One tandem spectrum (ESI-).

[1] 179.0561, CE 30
87.009	100	C3H3O3-
179.056	88	C6H11O6- precursor
161.046	54	C6H9O5-
167.155	37
89.114	33
Assignment: Ion C6H11O6-, likely [M-H]- of C6H12O6; structure open. Estimated probability 0.90. RT 17 s.
Candidates for C6H12O6 [M-H]-, with the chance of each: myo-Inositol, OC1C(O)C(O)C(O)C(O)C1O: 0.34; other: 0.66

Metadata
MS platform: Thermo Orbitrap Exploris 120
Run type: pooled QC
Method: QC scan range m/z 150-400
Sample metadata: material: Colon; chromatography: HILIC; Atlantis Premier BEH Z-HILIC Column (2.1 × 100 mm, 1.7 μm)
Dataset: Untargeted metabolomics of the colon tissues from TIGARf/f mice and TIGARf/fVil1-Cre mice
